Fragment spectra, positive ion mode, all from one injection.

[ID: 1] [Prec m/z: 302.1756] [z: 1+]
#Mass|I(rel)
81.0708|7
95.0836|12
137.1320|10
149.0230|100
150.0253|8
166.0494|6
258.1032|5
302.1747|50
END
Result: Ion formula C18H24NO3+; adduct and structure open. Estimated probability 0.94. RT = 311 s.
Annotated peaks: m/z 302.1747 C18H24NO3+ precursor | m/z 166.0494 C8H8NO3+ (loss of C10H16) | m/z 149.0230 C8H5O3+ (loss of C10H19N) | m/z 137.1320 C10H17+ (loss of C8H7NO3) | m/z 81.0708 C6H9+

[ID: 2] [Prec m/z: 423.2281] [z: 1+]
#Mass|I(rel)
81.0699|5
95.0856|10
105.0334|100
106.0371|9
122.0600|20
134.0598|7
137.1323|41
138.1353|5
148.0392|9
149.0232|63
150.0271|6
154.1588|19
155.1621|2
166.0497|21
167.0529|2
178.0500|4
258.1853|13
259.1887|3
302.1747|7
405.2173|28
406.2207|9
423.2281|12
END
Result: Ion C25H31N2O4+, likely [M+H]+ of C25H30N2O4; structure open. Class: Benzene and substituted derivatives. Estimated probability 0.98. RT = 312 s.
Annotated peaks: m/z 423.2281 C25H31N2O4+ precursor | m/z 405.2173 C25H29N2O3+ (loss of H2O) | m/z 302.1747 C18H24NO3+ (loss of C7H7NO) | m/z 258.1853 C17H24NO+ (loss of C8H7NO3) | m/z 166.0497 C8H8NO3+ | m/z 154.1588 C10H20N+ | m/z 149.0232 C8H5O3+ | m/z 148.0392 C8H6NO2+ | m/z 137.1323 C10H17+ | m/z 134.0598 C8H8NO+ | m/z 122.0600 C7H8NO+ | m/z 105.0334 C7H5O+ | m/z 95.0856 C7H11+ | m/z 81.0699 C6H9+

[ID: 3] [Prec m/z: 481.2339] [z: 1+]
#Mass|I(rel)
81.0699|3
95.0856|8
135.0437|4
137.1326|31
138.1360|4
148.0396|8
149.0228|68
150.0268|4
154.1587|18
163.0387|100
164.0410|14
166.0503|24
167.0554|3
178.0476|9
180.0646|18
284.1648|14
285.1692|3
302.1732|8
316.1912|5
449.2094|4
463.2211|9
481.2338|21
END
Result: Ion C27H33N2O6+, likely [M+H]+ of C27H32N2O6; structure open. Class: Benzene and substituted derivatives. Estimated probability 0.99. RT = 321 s.
Annotated peaks: m/z 481.2338 C27H33N2O6+ precursor | m/z 463.2211 C27H31N2O5+ (loss of H2O) | m/z 316.1912 C19H26NO3+ (loss of C8H7NO3) | m/z 284.1648 C18H22NO2+ (loss of C9H11NO4) | m/z 180.0646 C9H10NO3+ | m/z 166.0503 C8H8NO3+ | m/z 163.0387 C9H7O3+ | m/z 154.1587 C10H20N+ | m/z 149.0228 C8H5O3+ | m/z 148.0396 C8H6NO2+ | m/z 137.1326 C10H17+ | m/z 95.0856 C7H11+

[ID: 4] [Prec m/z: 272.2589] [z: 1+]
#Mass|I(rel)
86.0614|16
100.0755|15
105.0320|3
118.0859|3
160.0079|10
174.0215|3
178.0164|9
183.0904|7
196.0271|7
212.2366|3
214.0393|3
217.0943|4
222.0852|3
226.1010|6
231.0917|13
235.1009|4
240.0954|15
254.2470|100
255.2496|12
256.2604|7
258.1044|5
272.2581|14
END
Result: Ion formula C16H34NO2+; adduct and structure open. Estimated probability 1.00. RT = 324 s.
Annotated peaks: m/z 272.2581 C16H34NO2+ precursor | m/z 254.2470 C16H32NO+ (loss of H2O)

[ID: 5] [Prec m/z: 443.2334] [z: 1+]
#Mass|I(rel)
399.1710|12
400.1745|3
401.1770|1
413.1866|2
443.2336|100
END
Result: Ion formula C28H31N2O3+; adduct and structure open. Estimated probability 1.00. RT = 342 s.
Annotated peaks: m/z 443.2336 C28H31N2O3+ precursor | m/z 413.1866 C26H25N2O3+ (loss of C2H6) | m/z 399.1710 C25H23N2O3+ (loss of C3H8)

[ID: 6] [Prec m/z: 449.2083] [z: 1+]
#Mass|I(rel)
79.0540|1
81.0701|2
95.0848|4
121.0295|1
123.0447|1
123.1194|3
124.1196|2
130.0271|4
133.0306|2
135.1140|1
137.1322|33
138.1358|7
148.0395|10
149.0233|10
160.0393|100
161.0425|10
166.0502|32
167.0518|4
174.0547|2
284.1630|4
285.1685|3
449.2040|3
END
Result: Ion C26H29N2O5+, likely [M+H]+ of C26H28N2O5; structure open. Estimated probability 0.97. RT = 345 s.
Annotated peaks: m/z 449.2040 C26H29N2O5+ precursor | m/z 166.0502 C8H8NO3+ | m/z 160.0393 C9H6NO2+ | m/z 149.0233 C8H5O3+ | m/z 148.0395 C8H6NO2+ | m/z 137.1322 C10H17+ | m/z 95.0848 C7H11+

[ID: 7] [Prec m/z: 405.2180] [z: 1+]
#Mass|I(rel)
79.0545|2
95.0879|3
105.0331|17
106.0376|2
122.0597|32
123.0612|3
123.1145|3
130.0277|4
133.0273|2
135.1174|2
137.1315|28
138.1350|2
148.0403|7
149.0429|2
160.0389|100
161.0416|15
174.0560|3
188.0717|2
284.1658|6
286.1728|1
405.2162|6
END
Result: Ion C25H29N2O3+, likely [M+H]+ of C25H28N2O3; structure open. Estimated probability 0.98. RT = 376 s.
Annotated peaks: m/z 405.2162 C25H29N2O3+ precursor | m/z 160.0389 C9H6NO2+ | m/z 137.1315 C10H17+ | m/z 122.0597 C7H8NO+ | m/z 105.0331 C7H5O+

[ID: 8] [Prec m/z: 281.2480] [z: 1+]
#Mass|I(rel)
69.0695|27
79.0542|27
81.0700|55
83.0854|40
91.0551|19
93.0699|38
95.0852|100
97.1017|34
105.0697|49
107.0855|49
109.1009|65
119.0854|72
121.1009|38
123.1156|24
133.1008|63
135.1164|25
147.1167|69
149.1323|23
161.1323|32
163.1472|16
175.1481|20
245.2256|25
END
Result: Ion formula C18H33O2+; adduct and structure open. Estimated probability 1.00. RT = 404 s.
Annotated peaks: m/z 245.2256 C18H29+ (loss of 2 H2O) | m/z 163.1472 C12H19+ (loss of C6H14O2) | m/z 149.1323 C11H17+ (loss of C7H16O2) | m/z 147.1167 C11H15+ (loss of C7H18O2) | m/z 135.1164 C10H15+ (loss of C8H18O2) | m/z 133.1008 C10H13+ (loss of C8H20O2) | m/z 121.1009 C9H13+ (loss of C9H20O2) | m/z 119.0854 C9H11+ (loss of C9H22O2) | m/z 109.1009 C8H13+ (loss of C10H20O2) | m/z 107.0855 C8H11+ (loss of C10H22O2) | m/z 105.0697 C8H9+ (loss of C10H24O2) | m/z 97.1017 C7H13+ (loss of C11H20O2) | m/z 95.0852 C7H11+ (loss of C11H22O2) | m/z 93.0699 C7H9+ (loss of C11H24O2) | m/z 91.0551 C7H7+ (loss of C11H26O2) | m/z 83.0854 C6H11+ (loss of C12H22O2) | m/z 81.0700 C6H9+ | m/z 79.0542 C6H7+ | m/z 69.0695 C5H9+

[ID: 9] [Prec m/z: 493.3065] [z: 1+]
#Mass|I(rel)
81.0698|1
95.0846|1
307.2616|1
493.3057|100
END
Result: Ion formula C30H41N2O4+; adduct and structure open. Estimated probability 0.97. RT = 473 s.
Ranked candidates for C30H40N2O4 [M+H]+: CNC1CCc2cc(OC)c(OC)c(OC)c2-c2ccc(N3CC4(C)CC3CC(C)(C)C4)c(=O)cc21: 0.08 | CCCCCCNC(=O)N1CC(C)Oc2cc(-c3ccc(C4CCC(CC(=O)O)CC4)cc3)ccc21: 0.06 | other: 0.86
Annotated peaks: m/z 493.3057 C30H41N2O4+ precursor | m/z 307.2616 C20H35O2+ (loss of C10H6N2O2) | m/z 95.0846 C7H11+ | m/z 81.0698 C6H9+

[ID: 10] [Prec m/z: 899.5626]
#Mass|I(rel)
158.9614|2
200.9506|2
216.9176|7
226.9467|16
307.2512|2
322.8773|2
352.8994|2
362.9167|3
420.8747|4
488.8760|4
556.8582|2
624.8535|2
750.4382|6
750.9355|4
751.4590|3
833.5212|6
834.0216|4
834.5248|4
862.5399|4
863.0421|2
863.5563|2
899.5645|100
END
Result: No annotation. RT = 551 s

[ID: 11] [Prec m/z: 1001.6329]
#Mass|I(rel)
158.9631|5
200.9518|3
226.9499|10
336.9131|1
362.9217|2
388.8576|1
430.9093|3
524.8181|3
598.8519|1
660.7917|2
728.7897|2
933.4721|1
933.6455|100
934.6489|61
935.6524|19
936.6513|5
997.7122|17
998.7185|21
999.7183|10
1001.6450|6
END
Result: Unknown. RT = 575 s

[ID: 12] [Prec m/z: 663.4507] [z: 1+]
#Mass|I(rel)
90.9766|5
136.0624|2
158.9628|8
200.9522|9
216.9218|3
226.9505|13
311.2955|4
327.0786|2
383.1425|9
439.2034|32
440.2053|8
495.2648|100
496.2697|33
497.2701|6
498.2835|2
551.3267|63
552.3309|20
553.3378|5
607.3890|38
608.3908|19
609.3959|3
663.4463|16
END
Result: [M+H]+ of Tris(2,4-di-tert-butylphenyl)phosphate (C42H63O4P); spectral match. CC(C)(C)c1ccc(OP(=O)(Oc2ccc(C(C)(C)C)cc2C(C)(C)C)Oc2ccc(C(C)(C)C)cc2C(C)(C)C)c(C(C)(C)C)c1. RT = 659 s.
Annotated peaks: m/z 663.4463 C42H64O4P+ precursor | m/z 607.3890 C38H56O4P+ (loss of C4H8) | m/z 551.3267 C34H48O4P+ (loss of C8H16) | m/z 495.2648 C30H40O4P+ (loss of C12H24) | m/z 439.2034 C26H32O4P+ | m/z 327.0786 C18H16O4P+

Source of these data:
Source given for the study: Marine Sediment
MS platform: impact
Study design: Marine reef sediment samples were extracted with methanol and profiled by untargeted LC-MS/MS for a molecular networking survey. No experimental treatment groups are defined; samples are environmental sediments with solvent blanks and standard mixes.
Extract: 50% methanol
Method: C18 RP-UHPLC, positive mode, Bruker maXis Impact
Material: marine reef sediment
Project: SEED Sediment Samples Dec 2018
Keywords: Marine Sediment, Reef, Soil
MassIVE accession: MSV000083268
